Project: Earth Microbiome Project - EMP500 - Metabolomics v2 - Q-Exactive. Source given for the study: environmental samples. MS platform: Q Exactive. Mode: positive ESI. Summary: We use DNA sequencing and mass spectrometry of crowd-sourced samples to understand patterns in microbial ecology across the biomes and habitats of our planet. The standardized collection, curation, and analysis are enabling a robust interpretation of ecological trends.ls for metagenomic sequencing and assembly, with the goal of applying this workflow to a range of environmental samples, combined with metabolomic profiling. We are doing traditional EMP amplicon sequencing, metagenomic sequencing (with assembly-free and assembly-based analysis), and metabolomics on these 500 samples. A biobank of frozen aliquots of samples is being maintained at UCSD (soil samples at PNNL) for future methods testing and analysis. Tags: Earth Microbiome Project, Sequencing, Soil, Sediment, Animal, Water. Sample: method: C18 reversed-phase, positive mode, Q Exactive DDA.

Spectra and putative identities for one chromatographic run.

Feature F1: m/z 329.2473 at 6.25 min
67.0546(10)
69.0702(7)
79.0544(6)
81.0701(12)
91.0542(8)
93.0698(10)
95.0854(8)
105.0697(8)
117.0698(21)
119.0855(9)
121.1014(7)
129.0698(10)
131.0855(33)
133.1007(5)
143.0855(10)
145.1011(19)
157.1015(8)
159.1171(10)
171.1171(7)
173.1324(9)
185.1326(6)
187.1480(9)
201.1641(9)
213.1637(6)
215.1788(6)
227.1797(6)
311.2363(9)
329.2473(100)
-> Composition C22H33O2+; not identified further. (p = 1.00).
Peaks:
  m/z 329.2473 precursor
  m/z 311.2363 C22H31O+
  m/z 227.1797 C17H23+
  m/z 215.1788 C16H23+
  m/z 213.1637 C16H21+
  m/z 201.1641 C15H21+
  m/z 187.1480 C14H19+
  m/z 185.1326 C14H17+
  m/z 173.1324 C13H17+
  m/z 171.1171 C13H15+
  m/z 159.1171 C12H15+
  m/z 157.1015 C12H13+
  m/z 145.1011 C11H13+
  m/z 143.0855 C11H11+
  m/z 133.1007 C10H13+
  m/z 131.0855 C10H11+
  m/z 129.0698 C10H9+
  m/z 121.1014 C9H13+
  m/z 119.0855 C9H11+
  m/z 117.0698 C9H9+
  m/z 105.0697 C8H9+
  m/z 95.0854 C7H11+
  m/z 93.0698 C7H9+
  m/z 91.0542 C7H7+
  m/z 81.0701 C6H9+
  m/z 79.0544 C6H7+
  m/z 69.0702 C5H9+
  m/z 67.0546 C5H7+

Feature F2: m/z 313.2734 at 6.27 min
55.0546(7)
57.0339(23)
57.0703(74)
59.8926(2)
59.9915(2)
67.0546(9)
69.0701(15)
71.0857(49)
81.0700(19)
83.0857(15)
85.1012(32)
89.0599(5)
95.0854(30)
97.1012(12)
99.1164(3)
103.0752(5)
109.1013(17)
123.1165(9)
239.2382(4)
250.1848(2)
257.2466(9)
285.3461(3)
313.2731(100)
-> Composition C19H37O3+; not identified further. (p = 1.00).
Peaks:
  m/z 313.2731 precursor
  m/z 257.2466 C16H33O2+
  m/z 123.1165 C9H15+
  m/z 109.1013 C8H13+
  m/z 103.0752 C5H11O2+
  m/z 99.1164 C7H15+
  m/z 97.1012 C7H13+
  m/z 95.0854 C7H11+
  m/z 85.1012 C6H13+
  m/z 83.0857 C6H11+
  m/z 81.0700 C6H9+
  m/z 71.0857 C5H11+
  m/z 69.0701 C5H9+
  m/z 67.0546 C5H7+
  m/z 57.0703 C4H9+
  m/z 57.0339 C3H5O+
  m/z 55.0546 C4H7+

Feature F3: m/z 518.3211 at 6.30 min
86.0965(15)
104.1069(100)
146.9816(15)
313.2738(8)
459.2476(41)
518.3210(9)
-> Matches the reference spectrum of LPC 16:0: C24H50NO7P, ion [M+Na]+. The spectrum gives chain length, not branching or attachment site.
Peaks:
  m/z 518.3210 precursor
  m/z 459.2476 C21H41NaO7P+
  m/z 313.2738 C19H37O3+
  m/z 146.9816 C2H5NaO4P+
  m/z 104.1069 C5H14NO+
  m/z 86.0965 C5H12N+

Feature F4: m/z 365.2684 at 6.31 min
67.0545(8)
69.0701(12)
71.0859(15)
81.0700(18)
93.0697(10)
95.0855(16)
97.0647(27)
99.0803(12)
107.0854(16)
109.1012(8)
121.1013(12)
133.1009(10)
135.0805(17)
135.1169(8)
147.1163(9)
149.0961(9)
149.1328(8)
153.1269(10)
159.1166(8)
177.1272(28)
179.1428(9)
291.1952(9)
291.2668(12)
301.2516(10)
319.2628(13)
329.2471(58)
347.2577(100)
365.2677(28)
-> Ion C22H37O4+, likely [M+H]+ of C22H36O4; structure open. (p = 0.80).
Peaks:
  m/z 365.2677 precursor
  m/z 347.2577 C22H35O3+
  m/z 329.2471 C22H33O2+
  m/z 319.2628 C21H35O2+
  m/z 301.2516 C21H33O+
  m/z 291.1952 C18H27O3+
  m/z 179.1428 C12H19O+
  m/z 177.1272 C12H17O+
  m/z 159.1166 C12H15+
  m/z 153.1269 C10H17O+
  m/z 149.1328 C11H17+
  m/z 149.0961 C10H13O+
  m/z 147.1163 C11H15+
  m/z 135.1169 C10H15+
  m/z 135.0805 C9H11O+
  m/z 133.1009 C10H13+
  m/z 121.1013 C9H13+
  m/z 109.1012 C8H13+
  m/z 107.0854 C8H11+
  m/z 99.0803 C6H11O+
  m/z 97.0647 C6H9O+
  m/z 95.0855 C7H11+
  m/z 93.0697 C7H9+
  m/z 81.0700 C6H9+
  m/z 71.0859 C5H11+
  m/z 69.0701 C5H9+
  m/z 67.0545 C5H7+

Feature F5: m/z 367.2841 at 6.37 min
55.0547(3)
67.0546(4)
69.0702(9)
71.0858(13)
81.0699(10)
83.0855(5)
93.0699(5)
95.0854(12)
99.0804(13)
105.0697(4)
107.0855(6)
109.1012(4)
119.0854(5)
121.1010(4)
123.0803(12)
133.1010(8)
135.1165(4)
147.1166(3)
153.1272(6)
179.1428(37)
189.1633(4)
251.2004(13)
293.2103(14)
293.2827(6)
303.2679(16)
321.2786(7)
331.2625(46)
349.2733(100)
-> Level 3: related to FA 18:2;O, with +C4H6O (+70.0419 Da). Formula C22H38O4, [M+H]+. The scaffold is a hypothesis.
Peaks:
  m/z 349.2733 C22H37O3+
  m/z 331.2625 C22H35O2+
  m/z 321.2786 C21H37O2+
  m/z 303.2679 C21H35O+
  m/z 293.2103 C18H29O3+
  m/z 251.2004 C16H27O2+
  m/z 179.1428 C12H19O+
  m/z 153.1272 C10H17O+
  m/z 147.1166 C11H15+
  m/z 135.1165 C10H15+
  m/z 133.1010 C10H13+
  m/z 121.1010 C9H13+
  m/z 119.0854 C9H11+
  m/z 109.1012 C8H13+
  m/z 107.0855 C8H11+
  m/z 105.0697 C8H9+
  m/z 99.0804 C6H11O+
  m/z 95.0854 C7H11+
  m/z 93.0699 C7H9+
  m/z 83.0855 C6H11+
  m/z 81.0699 C6H9+

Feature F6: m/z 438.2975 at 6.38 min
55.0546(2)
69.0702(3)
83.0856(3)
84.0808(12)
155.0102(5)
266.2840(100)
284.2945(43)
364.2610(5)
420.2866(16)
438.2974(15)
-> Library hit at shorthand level: LPE O-16:1 | C21H44NO6P | [M+H]+. The chain is known only by its carbons and double bonds.
Peaks:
  m/z 438.2974 precursor
  m/z 420.2866 C21H43NO5P+
  m/z 364.2610 C18H39NO4P+
  m/z 284.2945 C18H38NO+
  m/z 266.2840 C18H36N+
  m/z 155.0102 C3H8O5P+
  m/z 84.0808 C5H10N+
  m/z 83.0856 C6H11+

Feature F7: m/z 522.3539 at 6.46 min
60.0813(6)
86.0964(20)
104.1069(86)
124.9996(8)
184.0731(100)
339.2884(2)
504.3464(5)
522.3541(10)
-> Lipid: LPC 18:1 (C26H52NO7P, [M+H]+). The chain is known only by its carbons and double bonds.
Peaks:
  m/z 522.3541 precursor
  m/z 184.0731 C5H15NO4P+
  m/z 124.9996 C2H6O4P+
  m/z 104.1069 C5H14NO+
  m/z 86.0964 C5H12N+
  m/z 60.0813 C3H10N+

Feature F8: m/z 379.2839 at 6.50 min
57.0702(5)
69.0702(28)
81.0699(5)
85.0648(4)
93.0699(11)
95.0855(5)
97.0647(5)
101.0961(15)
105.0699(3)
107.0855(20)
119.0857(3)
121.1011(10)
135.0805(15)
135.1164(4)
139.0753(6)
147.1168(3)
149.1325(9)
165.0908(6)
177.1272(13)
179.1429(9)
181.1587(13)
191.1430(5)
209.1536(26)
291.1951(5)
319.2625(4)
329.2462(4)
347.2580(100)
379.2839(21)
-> Composition C23H39O4+; not identified further. (p = 0.99).
Peaks:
  m/z 379.2839 precursor
  m/z 347.2580 C22H35O3+
  m/z 291.1951 C18H27O3+
  m/z 209.1536 C13H21O2+
  m/z 191.1430 C13H19O+
  m/z 181.1587 C12H21O+
  m/z 179.1429 C12H19O+
  m/z 177.1272 C12H17O+
  m/z 165.0908 C10H13O2+
  m/z 149.1325 C11H17+
  m/z 139.0753 C8H11O2+
  m/z 135.1164 C10H15+
  m/z 135.0805 C9H11O+
  m/z 121.1011 C9H13+
  m/z 107.0855 C8H11+
  m/z 101.0961 C6H13O+
  m/z 97.0647 C6H9O+
  m/z 95.0855 C7H11+
  m/z 93.0699 C7H9+
  m/z 81.0699 C6H9+
  m/z 69.0702 C5H9+
  m/z 57.0702 C4H9+

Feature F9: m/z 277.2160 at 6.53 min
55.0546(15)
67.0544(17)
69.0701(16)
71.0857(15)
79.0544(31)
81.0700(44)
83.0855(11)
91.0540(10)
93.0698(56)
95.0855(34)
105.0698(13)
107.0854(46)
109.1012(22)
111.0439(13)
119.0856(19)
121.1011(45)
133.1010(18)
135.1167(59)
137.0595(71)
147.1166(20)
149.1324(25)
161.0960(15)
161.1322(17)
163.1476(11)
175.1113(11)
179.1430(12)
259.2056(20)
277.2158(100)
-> Composition C18H29O2+; not identified further. (p = 1.00).
Peaks:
  m/z 277.2158 precursor
  m/z 259.2056 C18H27O+
  m/z 179.1430 C12H19O+
  m/z 175.1113 C12H15O+
  m/z 163.1476 C12H19+
  m/z 161.1322 C12H17+
  m/z 161.0960 C11H13O+
  m/z 149.1324 C11H17+
  m/z 147.1166 C11H15+
  m/z 137.0595 C8H9O2+
  m/z 135.1167 C10H15+
  m/z 133.1010 C10H13+
  m/z 121.1011 C9H13+
  m/z 119.0856 C9H11+
  m/z 111.0439 C6H7O2+
  m/z 109.1012 C8H13+
  m/z 107.0854 C8H11+
  m/z 105.0698 C8H9+
  m/z 95.0855 C7H11+
  m/z 93.0698 C7H9+
  m/z 91.0540 C7H7+
  m/z 83.0855 C6H11+
  m/z 81.0700 C6H9+
  m/z 79.0544 C6H7+
  m/z 71.0857 C5H11+
  m/z 69.0701 C5H9+
  m/z 67.0544 C5H7+
  m/z 55.0546 C4H7+

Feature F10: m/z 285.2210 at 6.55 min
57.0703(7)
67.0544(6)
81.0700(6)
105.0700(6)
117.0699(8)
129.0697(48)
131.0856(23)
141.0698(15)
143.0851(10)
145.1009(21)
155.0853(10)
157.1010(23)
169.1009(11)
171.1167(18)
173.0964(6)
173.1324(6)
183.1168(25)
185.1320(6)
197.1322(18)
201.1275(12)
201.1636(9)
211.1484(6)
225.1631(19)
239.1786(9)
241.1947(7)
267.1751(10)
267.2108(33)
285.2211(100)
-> Composition C20H29O+; not identified further. (p = 1.00).
Peaks:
  m/z 285.2211 precursor
  m/z 267.2108 C20H27+
  m/z 241.1947 C18H25+
  m/z 239.1786 C18H23+
  m/z 225.1631 C17H21+
  m/z 211.1484 C16H19+
  m/z 201.1636 C15H21+
  m/z 201.1275 C14H17O+
  m/z 197.1322 C15H17+
  m/z 185.1320 C14H17+
  m/z 183.1168 C14H15+
  m/z 173.1324 C13H17+
  m/z 173.0964 C12H13O+
  m/z 171.1167 C13H15+
  m/z 169.1009 C13H13+
  m/z 157.1010 C12H13+
  m/z 155.0853 C12H11+
  m/z 145.1009 C11H13+
  m/z 143.0851 C11H11+
  m/z 141.0698 C11H9+
  m/z 131.0856 C10H11+
  m/z 129.0697 C10H9+
  m/z 117.0699 C9H9+
  m/z 105.0700 C8H9+
  m/z 81.0700 C6H9+
  m/z 67.0544 C5H7+
  m/z 57.0703 C4H9+

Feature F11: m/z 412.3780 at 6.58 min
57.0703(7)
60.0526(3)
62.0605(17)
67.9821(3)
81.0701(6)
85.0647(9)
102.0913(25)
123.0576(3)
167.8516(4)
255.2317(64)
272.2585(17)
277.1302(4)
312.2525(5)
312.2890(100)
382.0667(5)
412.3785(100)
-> Ion C25H50NO3+, likely [M+H]+ of C25H49NO3; structure open. (p = 0.88).
Candidates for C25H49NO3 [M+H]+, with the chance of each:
  CCCCCCCCCCCCCC(=O)OCCN1C(C)(C)CC(O)CC1(C)C (in silico) (0.18)
  other (0.82)
Peaks:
  m/z 412.3785 precursor
  m/z 312.2890 C19H38NO2+
  m/z 312.2525 C18H34NO3+
  m/z 272.2585 C16H34NO2+
  m/z 255.2317 C16H31O2+
  m/z 102.0913 C5H12NO+
  m/z 85.0647 C5H9O+
  m/z 81.0701 C6H9+
  m/z 62.0605 C2H8NO+
  m/z 57.0703 C4H9+

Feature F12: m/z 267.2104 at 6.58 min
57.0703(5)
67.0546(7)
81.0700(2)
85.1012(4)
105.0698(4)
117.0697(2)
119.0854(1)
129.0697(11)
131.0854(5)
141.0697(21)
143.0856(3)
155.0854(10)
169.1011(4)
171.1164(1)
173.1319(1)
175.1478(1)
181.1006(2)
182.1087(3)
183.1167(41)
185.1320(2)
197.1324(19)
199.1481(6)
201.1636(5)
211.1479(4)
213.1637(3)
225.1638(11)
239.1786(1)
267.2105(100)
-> Composition C20H27+; not identified further. (p = 0.97).
Peaks:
  m/z 267.2105 precursor
  m/z 225.1638 C17H21+
  m/z 213.1637 C16H21+
  m/z 211.1479 C16H19+
  m/z 201.1636 C15H21+
  m/z 199.1481 C15H19+
  m/z 197.1324 C15H17+
  m/z 185.1320 C14H17+
  m/z 183.1167 C14H15+
  m/z 181.1006 C14H13+
  m/z 169.1011 C13H13+
  m/z 155.0854 C12H11+
  m/z 143.0856 C11H11+
  m/z 141.0697 C11H9+
  m/z 131.0854 C10H11+
  m/z 129.0697 C10H9+
  m/z 117.0697 C9H9+
  m/z 105.0698 C8H9+
  m/z 85.1012 C6H13+
  m/z 81.0700 C6H9+
  m/z 67.0546 C5H7+
  m/z 57.0703 C4H9+

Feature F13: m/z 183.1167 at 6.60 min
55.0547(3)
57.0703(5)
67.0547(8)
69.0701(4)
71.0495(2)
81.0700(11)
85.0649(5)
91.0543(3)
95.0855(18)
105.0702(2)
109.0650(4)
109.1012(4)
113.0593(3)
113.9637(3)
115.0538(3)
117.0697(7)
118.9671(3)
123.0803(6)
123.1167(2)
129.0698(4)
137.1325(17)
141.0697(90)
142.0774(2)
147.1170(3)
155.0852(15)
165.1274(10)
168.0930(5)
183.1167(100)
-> Composition C14H15+; not identified further. (p = 0.99).
Peaks:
  m/z 183.1167 precursor
  m/z 155.0852 C12H11+
  m/z 141.0697 C11H9+
  m/z 129.0698 C10H9+
  m/z 117.0697 C9H9+
  m/z 95.0855 C7H11+
  m/z 81.0700 C6H9+
  m/z 69.0701 C5H9+
  m/z 67.0547 C5H7+
  m/z 57.0703 C4H9+

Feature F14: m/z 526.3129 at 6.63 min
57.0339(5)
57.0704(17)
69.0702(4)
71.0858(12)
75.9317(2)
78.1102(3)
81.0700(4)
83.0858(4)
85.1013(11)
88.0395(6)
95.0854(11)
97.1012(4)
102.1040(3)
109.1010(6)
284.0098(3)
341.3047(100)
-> Composition C24H49NO9P+; not identified further. (p = 1.00).
Peaks:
  m/z 341.3047 C21H41O3+
  m/z 109.1010 C8H13+
  m/z 95.0854 C7H11+
  m/z 88.0395 C3H6NO2+
  m/z 85.1013 C6H13+
  m/z 81.0700 C6H9+
  m/z 71.0858 C5H11+
  m/z 69.0702 C5H9+
  m/z 57.0704 C4H9+
  m/z 57.0339 C3H5O+

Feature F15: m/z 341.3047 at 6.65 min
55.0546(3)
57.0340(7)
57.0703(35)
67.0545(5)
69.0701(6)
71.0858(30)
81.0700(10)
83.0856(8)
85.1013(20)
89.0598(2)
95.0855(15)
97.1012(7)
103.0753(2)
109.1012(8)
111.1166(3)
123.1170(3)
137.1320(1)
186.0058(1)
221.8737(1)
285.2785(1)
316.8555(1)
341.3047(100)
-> Composition C21H41O3+; not identified further. May be an in-source fragment. (p = 1.00).
Peaks:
  m/z 341.3047 precursor
  m/z 123.1170 C9H15+
  m/z 111.1166 C8H15+
  m/z 109.1012 C8H13+
  m/z 103.0753 C5H11O2+
  m/z 97.1012 C7H13+
  m/z 95.0855 C7H11+
  m/z 85.1013 C6H13+
  m/z 83.0856 C6H11+
  m/z 81.0700 C6H9+
  m/z 71.0858 C5H11+
  m/z 69.0701 C5H9+
  m/z 67.0545 C5H7+
  m/z 57.0703 C4H9+
  m/z 57.0340 C3H5O+
  m/z 55.0546 C4H7+

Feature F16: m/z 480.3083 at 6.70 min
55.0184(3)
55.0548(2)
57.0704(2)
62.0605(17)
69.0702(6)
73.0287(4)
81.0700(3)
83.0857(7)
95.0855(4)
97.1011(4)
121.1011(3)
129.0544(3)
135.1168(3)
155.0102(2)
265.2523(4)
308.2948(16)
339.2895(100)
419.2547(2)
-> LPE 18:1, C23H46NO7P, [M+H]+; lysophosphatidylethanolamine by its class-specific fragments. The chain is known only by its carbons and double bonds.
Peaks:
  m/z 339.2895 C21H39O3+
  m/z 308.2948 C20H38NO+
  m/z 265.2523 C18H33O+
  m/z 97.1011 C7H13+
  m/z 83.0857 C6H11+
  m/z 69.0702 C5H9+
  m/z 62.0605 C2H8NO+

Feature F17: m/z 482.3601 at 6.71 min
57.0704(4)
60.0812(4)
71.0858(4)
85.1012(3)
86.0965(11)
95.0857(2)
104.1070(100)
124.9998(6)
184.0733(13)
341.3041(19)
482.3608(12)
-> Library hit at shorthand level: LPC O-16:0 | C24H52NO6P | [M+H]+.
Peaks:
  m/z 482.3608 precursor
  m/z 184.0733 C5H15NO4P+
  m/z 124.9998 C2H6O4P+
  m/z 104.1070 C5H14NO+
  m/z 86.0965 C5H12N+
  m/z 85.1012 C6H13+
  m/z 71.0858 C5H11+
  m/z 60.0812 C3H10N+
  m/z 57.0704 C4H9+

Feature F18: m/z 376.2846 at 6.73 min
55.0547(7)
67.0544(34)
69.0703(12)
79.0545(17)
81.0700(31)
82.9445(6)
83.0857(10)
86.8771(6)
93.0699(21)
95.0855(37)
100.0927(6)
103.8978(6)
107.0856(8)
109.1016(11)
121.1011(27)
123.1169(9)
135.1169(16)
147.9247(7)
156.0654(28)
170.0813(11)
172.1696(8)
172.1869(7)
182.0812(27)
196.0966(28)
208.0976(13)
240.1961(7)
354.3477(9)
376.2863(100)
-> Composition C23H38NO3+; not identified further. (p = 0.97).
Peaks:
  m/z 376.2863 precursor
  m/z 240.1961 C14H26NO2+
  m/z 208.0976 C11H14NO3+
  m/z 196.0966 C10H14NO3+
  m/z 182.0812 C9H12NO3+
  m/z 172.1696 C10H22NO+
  m/z 170.0813 C8H12NO3+
  m/z 156.0654 C7H10NO3+
  m/z 135.1169 C10H15+
  m/z 123.1169 C9H15+
  m/z 121.1011 C9H13+
  m/z 109.1016 C8H13+
  m/z 107.0856 C8H11+
  m/z 95.0855 C7H11+
  m/z 93.0699 C7H9+
  m/z 83.0857 C6H11+
  m/z 81.0700 C6H9+
  m/z 79.0545 C6H7+
  m/z 69.0703 C5H9+
  m/z 67.0544 C5H7+
  m/z 55.0547 C4H7+

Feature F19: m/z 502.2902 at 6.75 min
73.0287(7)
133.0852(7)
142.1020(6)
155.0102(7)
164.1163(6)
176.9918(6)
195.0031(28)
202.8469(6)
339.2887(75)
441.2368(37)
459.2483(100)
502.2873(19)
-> Ion C23H46NNaO7P+, likely [M+Na]+ of C23H46NO7P; structure open. Class: Glycerophospholipids. (p = 0.97).
Peaks:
  m/z 502.2873 precursor
  m/z 459.2483 C21H41NaO7P+
  m/z 441.2368 C21H39NaO6P+
  m/z 339.2887 C21H39O3+
  m/z 195.0031 C3H9NaO6P+
  m/z 176.9918 C3H7NaO5P+
  m/z 133.0852 C6H13O3+
  m/z 73.0287 C3H5O2+

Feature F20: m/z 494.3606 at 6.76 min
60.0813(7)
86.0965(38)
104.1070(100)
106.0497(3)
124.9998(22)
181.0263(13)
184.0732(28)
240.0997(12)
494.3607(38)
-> Lipid LPC O-17:1 (C25H52NO6P, [M+H]+); chains and positions are not fixed. (p = 0.98).
Peaks:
  m/z 494.3607 precursor
  m/z 240.0997 C8H19NO5P+
  m/z 184.0732 C5H15NO4P+
  m/z 181.0263 C5H10O5P+
  m/z 124.9998 C2H6O4P+
  m/z 104.1070 C5H14NO+
  m/z 86.0965 C5H12N+
  m/z 60.0813 C3H10N+

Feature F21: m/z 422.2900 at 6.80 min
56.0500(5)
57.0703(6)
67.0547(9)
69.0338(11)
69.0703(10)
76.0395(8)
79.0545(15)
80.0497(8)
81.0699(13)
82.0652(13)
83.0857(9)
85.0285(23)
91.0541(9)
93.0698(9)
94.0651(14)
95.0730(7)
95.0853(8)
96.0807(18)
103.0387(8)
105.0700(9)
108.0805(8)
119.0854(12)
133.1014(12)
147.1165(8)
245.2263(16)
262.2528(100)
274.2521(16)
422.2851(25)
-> Composition C24H40NO5+; not identified further. (p = 0.96).
Peaks:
  m/z 422.2851 precursor
  m/z 274.2521 C19H32N+
  m/z 262.2528 C18H32N+
  m/z 245.2263 C18H29+
  m/z 147.1165 C11H15+
  m/z 133.1014 C10H13+
  m/z 119.0854 C9H11+
  m/z 108.0805 C7H10N+
  m/z 105.0700 C8H9+
  m/z 103.0387 C4H7O3+
  m/z 96.0807 C6H10N+
  m/z 95.0853 C7H11+
  m/z 94.0651 C6H8N+
  m/z 93.0698 C7H9+
  m/z 91.0541 C7H7+
  m/z 85.0285 C4H5O2+
  m/z 83.0857 C6H11+
  m/z 82.0652 C5H8N+
  m/z 81.0699 C6H9+
  m/z 80.0497 C5H6N+
  m/z 79.0545 C6H7+
  m/z 76.0395 C2H6NO2+
  m/z 69.0703 C5H9+
  m/z 69.0338 C4H5O+
  m/z 67.0547 C5H7+
  m/z 57.0703 C4H9+
  m/z 56.0500 C3H6N+

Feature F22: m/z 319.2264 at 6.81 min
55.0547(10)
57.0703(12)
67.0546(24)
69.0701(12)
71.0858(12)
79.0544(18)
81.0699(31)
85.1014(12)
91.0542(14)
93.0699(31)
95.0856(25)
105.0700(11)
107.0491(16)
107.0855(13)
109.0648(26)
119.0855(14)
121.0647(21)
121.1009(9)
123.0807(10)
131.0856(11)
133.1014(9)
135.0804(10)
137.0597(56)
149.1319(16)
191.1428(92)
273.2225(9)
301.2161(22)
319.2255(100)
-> Composition C20H31O3+; not identified further. (p = 1.00).
Candidates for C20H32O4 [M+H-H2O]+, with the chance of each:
  6-[2-oxo-5-(3-oxonon-1-enyl)cyclopentyl]hexanoic acid, CCCCCCC(=O)C=CC1CCC(=O)C1CCCCCC(=O)O (0.11)
  11-deoxy Prostaglandin E2, CCCCCC(O)C=CC1CCC(=O)C1CC=CCCCC(=O)O (0.11)
  CCCCCCC=CC1C(=O)C=CC1C(O)CCCCCC(=O)O (0.05)
  other (0.73)
Peaks:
  m/z 319.2255 precursor
  m/z 301.2161 C20H29O2+
  m/z 191.1428 C13H19O+
  m/z 149.1319 C11H17+
  m/z 137.0597 C8H9O2+
  m/z 135.0804 C9H11O+
  m/z 133.1014 C10H13+
  m/z 131.0856 C10H11+
  m/z 123.0807 C8H11O+
  m/z 121.1009 C9H13+
  m/z 121.0647 C8H9O+
  m/z 119.0855 C9H11+
  m/z 109.0648 C7H9O+
  m/z 107.0855 C8H11+
  m/z 107.0491 C7H7O+
  m/z 105.0700 C8H9+
  m/z 95.0856 C7H11+
  m/z 93.0699 C7H9+
  m/z 91.0542 C7H7+
  m/z 85.1014 C6H13+
  m/z 81.0699 C6H9+
  m/z 79.0544 C6H7+
  m/z 71.0858 C5H11+
  m/z 69.0701 C5H9+
  m/z 67.0546 C5H7+
  m/z 57.0703 C4H9+
  m/z 55.0547 C4H7+
